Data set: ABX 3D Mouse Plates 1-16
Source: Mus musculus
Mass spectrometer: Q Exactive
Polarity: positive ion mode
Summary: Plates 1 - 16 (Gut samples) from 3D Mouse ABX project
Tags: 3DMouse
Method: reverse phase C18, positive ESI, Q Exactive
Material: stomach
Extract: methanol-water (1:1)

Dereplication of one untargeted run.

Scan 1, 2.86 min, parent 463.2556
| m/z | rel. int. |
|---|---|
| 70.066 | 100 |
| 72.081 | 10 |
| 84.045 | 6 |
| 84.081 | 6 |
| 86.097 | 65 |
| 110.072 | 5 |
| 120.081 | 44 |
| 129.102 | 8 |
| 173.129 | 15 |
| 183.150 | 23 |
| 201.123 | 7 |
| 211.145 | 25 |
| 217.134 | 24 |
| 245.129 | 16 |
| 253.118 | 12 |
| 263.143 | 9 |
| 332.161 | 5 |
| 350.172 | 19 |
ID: C23H35N4O6+; most likely C23H34N4O6 as [M+H]+. No structure assigned. Class: Polypeptides.
Candidates for C23H34N4O6 [M+H]+, with the chance of each: CCC(C)C(N)C(=O)N1CCCC1C(=O)NC(Cc1ccccc1)C(=O)NC(CO)C(=O)O (in silico), p=17%; CC(C)CC(N)C(=O)N1CCCC1C(=O)NC(Cc1ccccc1)C(=O)NC(CO)C(=O)O (in silico), p=4%; CCC(C)C(NC(=O)C1CCCN1C(=O)C(N)Cc1ccccc1)C(=O)NC(CO)C(=O)O, p=3%; none of these, p=76%
Peak assignments: 70.066 = C4H8N+; 72.081 = C4H10N+; 84.045 = C4H6NO+; 84.081 = C5H10N+; 86.097 = C5H12N+; 110.072 = C5H8N3+; 120.081 = C8H10N+; 129.102 = C6H13N2O+; 173.129 = C8H17N2O2+; 183.150 = C10H19N2O+; 201.123 = C9H17N2O3+; 211.145 = C11H19N2O2+; 217.134 = C13H17N2O+; 245.129 = C14H17N2O2+; 253.118 = C12H17N2O4+; 332.161 = C17H22N3O4+; 350.172 = C17H24N3O5+

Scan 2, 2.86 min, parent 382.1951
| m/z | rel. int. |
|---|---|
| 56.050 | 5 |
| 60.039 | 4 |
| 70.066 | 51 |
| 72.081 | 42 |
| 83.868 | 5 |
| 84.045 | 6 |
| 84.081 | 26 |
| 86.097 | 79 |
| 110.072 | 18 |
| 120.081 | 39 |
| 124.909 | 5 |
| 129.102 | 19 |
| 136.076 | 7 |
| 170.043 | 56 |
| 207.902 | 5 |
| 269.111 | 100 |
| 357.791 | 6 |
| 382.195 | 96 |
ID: C16H29N3NaO6+; most likely C16H29N3O6 as [M+Na]+. No structure assigned. Class: Polypeptides. This ion alone may not settle the call.
Peak assignments: 56.050 = C3H6N+; 70.066 = C4H8N+; 72.081 = C4H10N+; 84.045 = C4H6NO+; 84.081 = C5H10N+; 86.097 = C5H12N+; 110.072 = C5H8N3+; 120.081 = C8H10N+; 129.102 = C6H13N2O+; 136.076 = C8H10NO+; 170.043 = C5H9NNaO4+; 269.111 = C10H18N2NaO5+; 382.195 = C16H29N3NaO6+ (precursor)

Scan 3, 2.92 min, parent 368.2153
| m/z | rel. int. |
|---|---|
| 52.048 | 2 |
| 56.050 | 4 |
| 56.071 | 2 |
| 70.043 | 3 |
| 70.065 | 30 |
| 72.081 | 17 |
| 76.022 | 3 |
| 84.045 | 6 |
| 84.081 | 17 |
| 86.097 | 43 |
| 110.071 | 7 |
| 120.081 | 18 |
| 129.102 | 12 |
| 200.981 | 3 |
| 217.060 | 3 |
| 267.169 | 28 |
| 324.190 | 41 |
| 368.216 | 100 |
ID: C16H31N3NaO5+; most likely C16H31N3O5 as [M+Na]+. No structure assigned.
Peak assignments: 56.050 = C3H6N+; 70.065 = C4H8N+; 72.081 = C4H10N+; 84.045 = C4H6NO+; 84.081 = C5H10N+; 86.097 = C5H12N+; 110.071 = C5H8N3+; 120.081 = C8H10N+; 129.102 = C6H13N2O+; 267.169 = C12H24N2NaO3+; 324.190 = C14H27N3NaO4+; 368.216 = C16H31N3NaO5+ (precursor)

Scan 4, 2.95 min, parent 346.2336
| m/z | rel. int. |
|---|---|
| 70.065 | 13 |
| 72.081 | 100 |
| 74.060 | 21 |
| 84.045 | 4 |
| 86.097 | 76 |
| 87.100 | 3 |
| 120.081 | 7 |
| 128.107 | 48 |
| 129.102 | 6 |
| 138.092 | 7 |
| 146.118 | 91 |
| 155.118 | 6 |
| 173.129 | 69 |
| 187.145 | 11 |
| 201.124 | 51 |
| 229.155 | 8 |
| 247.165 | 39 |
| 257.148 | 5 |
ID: C16H32N3O5+; most likely C16H31N3O5 as [M+H]+. No structure assigned. Class: Polypeptides.
Peak assignments: 70.065 = C4H8N+; 72.081 = C4H10N+; 74.060 = C3H8NO+; 86.097 = C5H12N+; 120.081 = C8H10N+; 128.107 = C7H14NO+; 129.102 = C6H13N2O+; 138.092 = C8H12NO+; 146.118 = C7H16NO2+; 155.118 = C8H15N2O+; 173.129 = C8H17N2O2+; 187.145 = C9H19N2O2+; 201.124 = C9H17N2O3+; 229.155 = C11H21N2O3+; 247.165 = C11H23N2O4+

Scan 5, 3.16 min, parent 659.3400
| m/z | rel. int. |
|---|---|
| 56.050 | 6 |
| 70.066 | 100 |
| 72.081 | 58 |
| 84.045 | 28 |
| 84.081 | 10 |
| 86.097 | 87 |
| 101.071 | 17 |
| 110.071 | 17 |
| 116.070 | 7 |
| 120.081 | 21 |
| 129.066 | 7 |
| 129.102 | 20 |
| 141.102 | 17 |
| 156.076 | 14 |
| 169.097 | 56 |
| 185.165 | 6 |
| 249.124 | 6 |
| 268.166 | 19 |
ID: C32H47N6O9+; most likely C32H46N6O9 as [M+H]+. No structure assigned.
Peak assignments: 56.050 = C3H6N+; 70.066 = C4H8N+; 72.081 = C4H10N+; 84.045 = C4H6NO+; 84.081 = C5H10N+; 86.097 = C5H12N+; 101.071 = C4H9N2O+; 110.071 = C5H8N3+; 116.070 = C5H10NO2+; 120.081 = C8H10N+; 129.066 = C5H9N2O2+; 129.102 = C6H13N2O+; 141.102 = C7H13N2O+; 156.076 = C6H10N3O2+; 169.097 = C8H13N2O2+; 185.165 = C10H21N2O+; 249.124 = C13H17N2O3+; 268.166 = C13H22N3O3+

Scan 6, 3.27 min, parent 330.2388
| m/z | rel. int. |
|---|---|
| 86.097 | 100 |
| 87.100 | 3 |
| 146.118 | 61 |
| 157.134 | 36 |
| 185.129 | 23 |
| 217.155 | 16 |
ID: C16H32N3O4+; most likely C16H31N3O4 as [M+H]+. No structure assigned. Class: Polypeptides.
Peak assignments: 86.097 = C5H12N+; 146.118 = C7H16NO2+; 157.134 = C8H17N2O+; 185.129 = C9H17N2O2+; 217.155 = C10H21N2O3+

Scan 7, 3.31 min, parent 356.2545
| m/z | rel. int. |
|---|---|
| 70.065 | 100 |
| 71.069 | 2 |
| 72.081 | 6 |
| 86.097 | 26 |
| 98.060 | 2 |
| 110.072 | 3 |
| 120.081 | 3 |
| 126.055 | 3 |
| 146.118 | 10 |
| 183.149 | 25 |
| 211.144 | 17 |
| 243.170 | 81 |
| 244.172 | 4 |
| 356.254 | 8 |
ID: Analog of diprotin A (CCC(C)C(N)C(=O)N1CCCC1C(=O)NC(C(=O)O)C(C)CC); mass difference +14.0157, +CH2. (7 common, 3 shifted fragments) Likely C18H33N3O4, observed as [M+H]+. Probably one more CH2 (methylated form or homolog); the site is not known.
Peak assignments: 70.065 = C4H8N+; 72.081 = C4H10N+; 86.097 = C5H12N+; 98.060 = C5H8NO+; 126.055 = C6H8NO2+; 146.118 = C7H16NO2+; 183.149 = C10H19N2O+; 211.144 = C11H19N2O2+; 243.170 = C12H23N2O3+; 356.254 = C18H34N3O4+ (precursor)

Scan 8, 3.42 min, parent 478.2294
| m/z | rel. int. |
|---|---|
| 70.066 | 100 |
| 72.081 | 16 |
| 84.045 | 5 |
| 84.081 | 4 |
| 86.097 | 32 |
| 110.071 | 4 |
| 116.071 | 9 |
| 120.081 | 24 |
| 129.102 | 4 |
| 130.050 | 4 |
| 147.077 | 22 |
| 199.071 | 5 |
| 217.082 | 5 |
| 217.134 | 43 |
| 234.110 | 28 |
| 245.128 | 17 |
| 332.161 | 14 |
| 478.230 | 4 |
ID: C22H32N5O7+; most likely C22H31N5O7 as [M+H]+. No structure assigned. Class: Polypeptides.
Candidates for C22H31N5O7 [M+H]+, with the chance of each: NC(=O)CCC(NC(=O)C(CO)NC(=O)C(Cc1ccccc1)NC(=O)C1CCCN1)C(=O)O (in silico), p=22%; none of these, p=78%
Peak assignments: 70.066 = C4H8N+; 72.081 = C4H10N+; 84.045 = C4H6NO+; 86.097 = C5H12N+; 110.071 = C5H8N3+; 116.071 = C5H10NO2+; 120.081 = C8H10N+; 129.102 = C6H13N2O+; 130.050 = C5H8NO3+; 147.077 = C5H11N2O3+; 199.071 = C8H11N2O4+; 217.082 = C8H13N2O5+; 217.134 = C13H17N2O+; 234.110 = C8H16N3O5+; 245.128 = C14H17N2O2+; 332.161 = C17H22N3O4+; 478.230 = C22H32N5O7+ (precursor)

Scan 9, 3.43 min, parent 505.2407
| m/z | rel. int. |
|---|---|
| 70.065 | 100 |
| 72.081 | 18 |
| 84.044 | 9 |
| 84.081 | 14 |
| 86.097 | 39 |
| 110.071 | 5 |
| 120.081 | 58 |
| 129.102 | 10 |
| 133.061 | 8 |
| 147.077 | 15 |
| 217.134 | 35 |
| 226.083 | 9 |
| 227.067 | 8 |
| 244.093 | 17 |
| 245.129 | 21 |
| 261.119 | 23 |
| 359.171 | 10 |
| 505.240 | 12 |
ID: C23H33N6O7+; most likely C23H32N6O7 as [M+H]+. No structure assigned. Class: Polypeptides.
Candidates for C23H32N6O7 [M+H]+, with the chance of each: NC(=O)CCC(NC(=O)C(CC(N)=O)NC(=O)C(Cc1ccccc1)NC(=O)C1CCCN1)C(=O)O (in silico), p=22%; none of these, p=78%
Peak assignments: 70.065 = C4H8N+; 72.081 = C4H10N+; 84.044 = C4H6NO+; 84.081 = C5H10N+; 86.097 = C5H12N+; 110.071 = C5H8N3+; 120.081 = C8H10N+; 129.102 = C6H13N2O+; 133.061 = C4H9N2O3+; 147.077 = C5H11N2O3+; 217.134 = C13H17N2O+; 226.083 = C9H12N3O4+; 227.067 = C9H11N2O5+; 244.093 = C9H14N3O5+; 245.129 = C14H17N2O2+; 261.119 = C9H17N4O5+; 359.171 = C18H23N4O4+; 505.240 = C23H33N6O7+ (precursor)

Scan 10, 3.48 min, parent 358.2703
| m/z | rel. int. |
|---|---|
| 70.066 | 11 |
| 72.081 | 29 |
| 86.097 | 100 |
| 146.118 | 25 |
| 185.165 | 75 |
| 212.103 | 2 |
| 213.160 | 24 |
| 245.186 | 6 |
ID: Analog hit: H-Leu-Ile-OH | CCC(C)C(NC(=O)C(N)CC(C)C)C(=O)O | [M+H]+ | delta +113.0841 | +C6H11NO. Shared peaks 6, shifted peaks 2. Likely C18H35N3O4, observed as [M+H]+. Reads as a leucine or isoleucine residue added. The link is tentative.
Peak assignments: 70.066 = C4H8N+; 72.081 = C4H10N+; 86.097 = C5H12N+; 146.118 = C7H16NO2+; 185.165 = C10H21N2O+; 245.186 = C12H25N2O3+

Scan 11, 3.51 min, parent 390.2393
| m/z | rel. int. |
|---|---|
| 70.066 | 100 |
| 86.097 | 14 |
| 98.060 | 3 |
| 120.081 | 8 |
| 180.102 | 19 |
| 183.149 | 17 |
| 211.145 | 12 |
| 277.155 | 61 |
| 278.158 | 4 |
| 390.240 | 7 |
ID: C21H32N3O4+; most likely C21H31N3O4 as [M+H]+. No structure assigned.
Candidates for C21H31N3O4 [M+H]+, with the chance of each: COC(=O)C(Cc1ccccc1)NC(=O)C1CCCN1C(=O)C(N)CC(C)C (in silico), p=20%; none of these, p=80%
Peak assignments: 70.066 = C4H8N+; 86.097 = C5H12N+; 120.081 = C8H10N+; 180.102 = C10H14NO2+; 183.149 = C10H19N2O+; 211.145 = C11H19N2O2+; 277.155 = C15H21N2O3+; 390.240 = C21H32N3O4+ (precursor)

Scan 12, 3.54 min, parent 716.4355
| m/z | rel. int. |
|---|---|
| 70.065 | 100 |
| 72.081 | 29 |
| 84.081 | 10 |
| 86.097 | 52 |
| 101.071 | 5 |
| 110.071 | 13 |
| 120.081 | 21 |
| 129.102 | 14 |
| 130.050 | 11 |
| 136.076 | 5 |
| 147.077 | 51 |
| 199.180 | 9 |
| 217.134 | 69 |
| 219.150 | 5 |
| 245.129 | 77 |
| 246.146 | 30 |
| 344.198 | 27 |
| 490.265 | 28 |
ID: C36H58N7O8+; most likely C36H57N7O8 as [M+H]+. No structure assigned. Class: Polypeptides.
Peak assignments: 70.065 = C4H8N+; 72.081 = C4H10N+; 84.081 = C5H10N+; 86.097 = C5H12N+; 101.071 = C4H9N2O+; 110.071 = C5H8N3+; 120.081 = C8H10N+; 129.102 = C6H13N2O+; 130.050 = C5H8NO3+; 136.076 = C8H10NO+; 147.077 = C5H11N2O3+; 199.180 = C11H23N2O+; 217.134 = C13H17N2O+; 219.150 = C13H19N2O+; 245.129 = C14H17N2O2+; 344.198 = C19H26N3O3+; 490.265 = C24H36N5O6+

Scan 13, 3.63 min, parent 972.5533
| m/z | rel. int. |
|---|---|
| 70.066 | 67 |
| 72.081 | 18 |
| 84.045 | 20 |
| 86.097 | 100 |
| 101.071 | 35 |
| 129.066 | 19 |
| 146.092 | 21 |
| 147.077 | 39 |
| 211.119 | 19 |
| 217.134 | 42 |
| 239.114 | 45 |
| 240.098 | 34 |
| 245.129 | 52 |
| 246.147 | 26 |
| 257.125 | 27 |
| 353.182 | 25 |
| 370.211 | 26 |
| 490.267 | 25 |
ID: Ion formula C46H74N11O12+; adduct and structure open. Class: Polypeptides.
Peak assignments: 70.066 = C4H8N+; 72.081 = C4H10N+; 84.045 = C4H6NO+; 86.097 = C5H12N+; 101.071 = C4H9N2O+; 129.066 = C5H9N2O2+; 146.092 = C5H12N3O2+; 147.077 = C5H11N2O3+; 211.119 = C9H15N4O2+; 217.134 = C13H17N2O+; 239.114 = C10H15N4O3+; 240.098 = C10H14N3O4+; 245.129 = C14H17N2O2+; 246.147 = C11H16N7+; 370.211 = C17H24N9O+

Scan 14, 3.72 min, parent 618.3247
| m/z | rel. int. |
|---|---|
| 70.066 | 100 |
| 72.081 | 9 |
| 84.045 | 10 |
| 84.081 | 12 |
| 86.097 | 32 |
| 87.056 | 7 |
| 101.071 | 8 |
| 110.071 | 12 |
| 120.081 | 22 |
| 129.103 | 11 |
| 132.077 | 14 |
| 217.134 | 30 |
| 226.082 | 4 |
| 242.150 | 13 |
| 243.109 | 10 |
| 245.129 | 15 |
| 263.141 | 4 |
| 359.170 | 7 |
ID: C29H44N7O8+; most likely C29H43N7O8 as [M+H]+. No structure assigned. Class: Polypeptides.
Peak assignments: 70.066 = C4H8N+; 72.081 = C4H10N+; 84.045 = C4H6NO+; 84.081 = C5H10N+; 86.097 = C5H12N+; 87.056 = C3H7N2O+; 101.071 = C4H9N2O+; 110.071 = C5H8N3+; 120.081 = C8H10N+; 129.103 = C6H13N2O+; 132.077 = C4H10N3O2+; 217.134 = C13H17N2O+; 226.082 = C9H12N3O4+; 242.150 = C11H20N3O3+; 243.109 = C9H15N4O4+; 245.129 = C14H17N2O2+; 359.170 = C17H27O8+

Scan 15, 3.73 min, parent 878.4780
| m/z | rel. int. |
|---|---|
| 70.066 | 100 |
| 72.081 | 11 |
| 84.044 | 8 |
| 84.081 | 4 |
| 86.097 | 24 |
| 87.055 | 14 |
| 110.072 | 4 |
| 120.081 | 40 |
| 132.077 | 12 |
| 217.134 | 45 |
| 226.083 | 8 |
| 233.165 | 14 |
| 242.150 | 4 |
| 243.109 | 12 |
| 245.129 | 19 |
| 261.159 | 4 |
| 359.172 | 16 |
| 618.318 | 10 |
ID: C44H64N9O10+; most likely C44H63N9O10 as [M+H]+. No structure assigned.
Peak assignments: 70.066 = C4H8N+; 72.081 = C4H10N+; 84.044 = C4H6NO+; 84.081 = C5H10N+; 86.097 = C5H12N+; 87.055 = C3H7N2O+; 120.081 = C8H10N+; 132.077 = C4H10N3O2+; 217.134 = C13H17N2O+; 226.083 = C9H12N3O4+; 233.165 = C14H21N2O+; 242.150 = C11H20N3O3+; 245.129 = C14H17N2O2+

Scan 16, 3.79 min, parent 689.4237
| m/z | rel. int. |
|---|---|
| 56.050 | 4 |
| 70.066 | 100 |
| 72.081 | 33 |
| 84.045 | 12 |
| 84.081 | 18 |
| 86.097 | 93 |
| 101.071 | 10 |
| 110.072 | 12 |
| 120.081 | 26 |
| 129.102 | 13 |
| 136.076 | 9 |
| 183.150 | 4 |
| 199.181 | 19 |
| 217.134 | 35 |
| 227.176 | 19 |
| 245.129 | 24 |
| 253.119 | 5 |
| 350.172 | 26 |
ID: Ion formula C35H57N6O8+; adduct and structure open. Class: Polypeptides.
Peak assignments: 70.066 = C4H8N+; 72.081 = C4H10N+; 84.045 = C4H6NO+; 84.081 = C5H10N+; 86.097 = C5H12N+; 101.071 = C4H9N2O+; 110.072 = C5H8N3+; 120.081 = C8H10N+; 129.102 = C6H13N2O+; 136.076 = C8H10NO+; 183.150 = C10H19N2O+; 199.181 = C11H23N2O+; 217.134 = C13H17N2O+; 227.176 = C12H23N2O2+; 245.129 = C14H17N2O2+; 350.172 = C17H24N3O5+

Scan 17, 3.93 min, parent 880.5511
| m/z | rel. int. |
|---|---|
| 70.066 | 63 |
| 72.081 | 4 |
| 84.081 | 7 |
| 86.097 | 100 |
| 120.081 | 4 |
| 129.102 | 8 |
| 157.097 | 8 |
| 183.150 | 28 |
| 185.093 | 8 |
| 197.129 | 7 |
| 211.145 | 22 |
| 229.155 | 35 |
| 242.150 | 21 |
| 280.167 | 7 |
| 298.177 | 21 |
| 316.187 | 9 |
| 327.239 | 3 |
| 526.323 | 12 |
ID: C42H74N9O11+; most likely C42H73N9O11 as [M+H]+. No structure assigned. Class: Polypeptides.
Peak assignments: 70.066 = C4H8N+; 72.081 = C4H10N+; 84.081 = C5H10N+; 86.097 = C5H12N+; 129.102 = C6H13N2O+; 157.097 = C7H13N2O2+; 183.150 = C10H19N2O+; 185.093 = C8H13N2O3+; 197.129 = C10H17N2O2+; 211.145 = C11H19N2O2+; 229.155 = C11H21N2O3+; 242.150 = C11H20N3O3+; 280.167 = C14H22N3O3+

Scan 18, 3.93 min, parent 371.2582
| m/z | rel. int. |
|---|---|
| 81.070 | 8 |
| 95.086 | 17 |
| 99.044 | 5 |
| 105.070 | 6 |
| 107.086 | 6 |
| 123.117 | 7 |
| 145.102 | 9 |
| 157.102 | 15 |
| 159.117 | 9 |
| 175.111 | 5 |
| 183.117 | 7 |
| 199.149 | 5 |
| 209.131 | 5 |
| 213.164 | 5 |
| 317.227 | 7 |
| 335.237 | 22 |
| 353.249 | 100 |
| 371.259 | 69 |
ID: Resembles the [M+H-H2O]+ spectrum of 12-Ketolithocholic acid (CC(CCC(=O)O)C1CCC2C3CCC4CC(O)CCC4(C)C3CC(=O)C12C, m/z 373.2737); the precursor differs by -H2. 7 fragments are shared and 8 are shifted. That gives C24H35O3+. Treat the relationship as a lead only.
Peak assignments: 81.070 = C6H9+; 95.086 = C7H11+; 105.070 = C8H9+; 107.086 = C8H11+; 145.102 = C11H13+; 157.102 = C12H13+; 159.117 = C12H15+; 183.117 = C14H15+; 199.149 = C15H19+; 213.164 = C16H21+; 317.227 = C24H29+; 335.237 = C24H31O+; 353.249 = C24H33O2+; 371.259 = C24H35O3+ (precursor)

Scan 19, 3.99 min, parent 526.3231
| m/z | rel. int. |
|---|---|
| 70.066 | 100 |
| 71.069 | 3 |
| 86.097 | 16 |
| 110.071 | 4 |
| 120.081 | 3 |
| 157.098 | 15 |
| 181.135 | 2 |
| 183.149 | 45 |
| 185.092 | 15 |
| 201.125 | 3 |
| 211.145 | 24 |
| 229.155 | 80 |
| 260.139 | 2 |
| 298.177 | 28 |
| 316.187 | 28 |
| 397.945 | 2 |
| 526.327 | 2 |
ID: C25H44N5O7+; most likely C25H43N5O7 as [M+H]+. No structure assigned. Class: Polypeptides.
Peak assignments: 70.066 = C4H8N+; 86.097 = C5H12N+; 157.098 = C7H13N2O2+; 183.149 = C10H19N2O+; 185.092 = C8H13N2O3+; 211.145 = C11H19N2O2+; 229.155 = C11H21N2O3+; 298.177 = C14H24N3O4+; 316.187 = C14H26N3O5+; 526.327 = C25H44N5O7+ (precursor)

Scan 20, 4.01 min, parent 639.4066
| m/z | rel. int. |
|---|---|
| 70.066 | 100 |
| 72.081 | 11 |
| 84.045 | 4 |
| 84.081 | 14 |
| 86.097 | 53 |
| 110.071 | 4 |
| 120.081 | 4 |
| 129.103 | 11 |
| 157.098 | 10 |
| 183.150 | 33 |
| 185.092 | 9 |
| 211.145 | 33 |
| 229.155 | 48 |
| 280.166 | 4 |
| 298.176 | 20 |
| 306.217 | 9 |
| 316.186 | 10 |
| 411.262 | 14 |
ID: C31H55N6O8+; most likely C31H54N6O8 as [M+H]+. No structure assigned. Class: Polypeptides.
Peak assignments: 70.066 = C4H8N+; 72.081 = C4H10N+; 84.045 = C4H6NO+; 84.081 = C5H10N+; 86.097 = C5H12N+; 110.071 = C5H8N3+; 120.081 = C8H10N+; 129.103 = C6H13N2O+; 157.098 = C7H13N2O2+; 183.150 = C10H19N2O+; 185.092 = C8H13N2O3+; 211.145 = C11H19N2O2+; 229.155 = C11H21N2O3+; 298.176 = C14H24N3O4+

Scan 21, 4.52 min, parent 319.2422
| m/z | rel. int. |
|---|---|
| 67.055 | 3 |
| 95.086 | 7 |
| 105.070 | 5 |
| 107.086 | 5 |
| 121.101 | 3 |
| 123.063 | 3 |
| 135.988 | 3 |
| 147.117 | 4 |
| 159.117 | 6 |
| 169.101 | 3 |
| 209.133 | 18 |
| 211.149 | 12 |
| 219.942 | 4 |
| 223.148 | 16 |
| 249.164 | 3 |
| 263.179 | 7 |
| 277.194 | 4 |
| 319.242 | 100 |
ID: Tentative composition C24H31+.
Peak assignments: 67.055 = C5H7+; 95.086 = C7H11+; 105.070 = C8H9+; 107.086 = C8H11+; 121.101 = C9H13+; 147.117 = C11H15+; 159.117 = C12H15+; 169.101 = C13H13+; 209.133 = C16H17+; 211.149 = C16H19+; 223.148 = C17H19+; 249.164 = C19H21+; 263.179 = C20H23+; 319.242 = C24H31+ (precursor)

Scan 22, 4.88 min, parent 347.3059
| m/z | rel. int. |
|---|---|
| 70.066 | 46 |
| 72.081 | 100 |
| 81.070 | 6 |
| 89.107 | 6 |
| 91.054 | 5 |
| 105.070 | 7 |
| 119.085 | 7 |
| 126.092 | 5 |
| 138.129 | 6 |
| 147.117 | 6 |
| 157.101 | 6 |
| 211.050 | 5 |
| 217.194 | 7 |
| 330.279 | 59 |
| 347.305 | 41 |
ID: Ion formula C22H39N2O+; adduct and structure open.
Peak assignments: 70.066 = C4H8N+; 72.081 = C4H10N+; 81.070 = C6H9+; 89.107 = C4H13N2+; 91.054 = C7H7+; 105.070 = C8H9+; 119.085 = C9H11+; 126.092 = C7H12NO+; 138.129 = C9H16N+; 147.117 = C11H15+; 157.101 = C12H13+; 330.279 = C22H36NO+; 347.305 = C22H39N2O+ (precursor)

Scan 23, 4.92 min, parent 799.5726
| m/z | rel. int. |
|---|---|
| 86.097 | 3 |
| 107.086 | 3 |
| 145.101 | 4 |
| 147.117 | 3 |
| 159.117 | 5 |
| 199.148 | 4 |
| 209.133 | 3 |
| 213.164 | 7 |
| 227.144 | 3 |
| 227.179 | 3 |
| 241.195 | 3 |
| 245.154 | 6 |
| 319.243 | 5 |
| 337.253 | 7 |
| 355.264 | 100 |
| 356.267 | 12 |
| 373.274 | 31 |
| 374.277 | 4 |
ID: Ion formula C48H79O9+; adduct and structure open. This ion alone may not settle the call.
Peak assignments: 159.117 = C12H15+; 199.148 = C15H19+; 213.164 = C16H21+; 245.154 = C16H21O2+; 319.243 = C24H31+; 337.253 = C24H33O+; 355.264 = C24H35O2+; 373.274 = C24H37O3+

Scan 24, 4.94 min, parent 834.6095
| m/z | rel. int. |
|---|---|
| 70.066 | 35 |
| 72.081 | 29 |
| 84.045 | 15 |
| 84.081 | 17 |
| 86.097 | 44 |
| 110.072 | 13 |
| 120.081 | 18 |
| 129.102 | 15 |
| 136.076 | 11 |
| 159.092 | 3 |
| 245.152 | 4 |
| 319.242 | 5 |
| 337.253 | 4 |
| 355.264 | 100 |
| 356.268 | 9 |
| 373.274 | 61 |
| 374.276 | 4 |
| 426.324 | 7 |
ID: Ion formula C48H84NO10+; adduct and structure open. This ion alone may not settle the call.
Peak assignments: 70.066 = C4H8N+; 72.081 = C4H10N+; 84.045 = C4H6NO+; 84.081 = C5H10N+; 86.097 = C5H12N+; 120.081 = C8H10N+; 136.076 = C8H10NO+; 319.242 = C24H31+; 337.253 = C24H33O+; 355.264 = C24H35O2+; 373.274 = C24H37O3+

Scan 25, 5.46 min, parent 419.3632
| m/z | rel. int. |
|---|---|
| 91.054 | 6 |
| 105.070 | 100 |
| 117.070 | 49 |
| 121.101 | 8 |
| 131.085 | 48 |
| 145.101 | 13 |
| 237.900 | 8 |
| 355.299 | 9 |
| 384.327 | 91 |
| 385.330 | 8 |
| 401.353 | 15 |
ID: Ion formula C26H47N2O2+; adduct and structure open.
Peak assignments: 91.054 = C7H7+; 105.070 = C8H9+; 117.070 = C9H9+; 121.101 = C9H13+; 131.085 = C10H11+; 145.101 = C11H13+; 355.299 = C25H39O+; 384.327 = C26H42NO+; 401.353 = C26H45N2O+

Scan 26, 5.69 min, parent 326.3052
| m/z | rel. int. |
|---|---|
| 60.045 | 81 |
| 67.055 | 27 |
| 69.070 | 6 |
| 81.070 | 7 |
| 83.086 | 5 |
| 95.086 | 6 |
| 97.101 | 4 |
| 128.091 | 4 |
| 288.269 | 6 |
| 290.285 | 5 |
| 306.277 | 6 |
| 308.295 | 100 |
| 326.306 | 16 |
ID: C20H40NO2+; most likely C20H39NO2 as [M+H]+. No structure assigned.
Peak assignments: 60.045 = C2H6NO+; 67.055 = C5H7+; 69.070 = C5H9+; 81.070 = C6H9+; 83.086 = C6H11+; 95.086 = C7H11+; 97.101 = C7H13+; 290.285 = C20H36N+; 308.295 = C20H38NO+; 326.306 = C20H40NO2+ (precursor)

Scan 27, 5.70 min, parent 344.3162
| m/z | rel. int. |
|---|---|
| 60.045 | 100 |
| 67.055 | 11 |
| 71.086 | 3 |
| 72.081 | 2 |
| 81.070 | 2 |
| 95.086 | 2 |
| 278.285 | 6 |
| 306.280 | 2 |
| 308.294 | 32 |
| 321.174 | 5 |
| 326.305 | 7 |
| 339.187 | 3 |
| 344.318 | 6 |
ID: C20H42NO3+; most likely C20H41NO3 as [M+H]+. No structure assigned.
Peak assignments: 60.045 = C2H6NO+; 67.055 = C5H7+; 278.285 = C19H36N+; 308.294 = C20H38NO+; 326.305 = C20H40NO2+; 344.318 = C20H42NO3+ (precursor)

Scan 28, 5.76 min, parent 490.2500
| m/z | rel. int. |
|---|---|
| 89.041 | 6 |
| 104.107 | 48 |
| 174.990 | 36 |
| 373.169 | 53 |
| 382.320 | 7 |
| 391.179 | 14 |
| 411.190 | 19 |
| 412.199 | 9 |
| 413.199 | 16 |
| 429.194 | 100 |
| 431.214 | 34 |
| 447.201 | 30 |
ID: No confident match or formula.

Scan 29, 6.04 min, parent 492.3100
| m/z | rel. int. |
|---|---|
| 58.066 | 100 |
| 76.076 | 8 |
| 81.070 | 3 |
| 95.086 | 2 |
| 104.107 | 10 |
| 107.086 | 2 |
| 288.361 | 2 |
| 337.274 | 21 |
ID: C24H47NO7P+; most likely C24H46NO7P as [M+H]+. No structure assigned. Class: Glycerophospholipids.
Candidates for C24H46NO7P [M+H]+, with the chance of each: CCCCCC=CCC=CCCCCCCCC(=O)OCC(O)COP(=O)(O)OCCNC (in silico), p=16%; CCCCCC=CCC=CCCCCCCCC(=O)OC(CO)COP(=O)(O)OCCNC (in silico), p=6%; none of these, p=78%
Peak assignments: 58.066 = C3H8N+; 76.076 = C3H10NO+; 104.107 = C5H14NO+; 337.274 = C21H37O3+
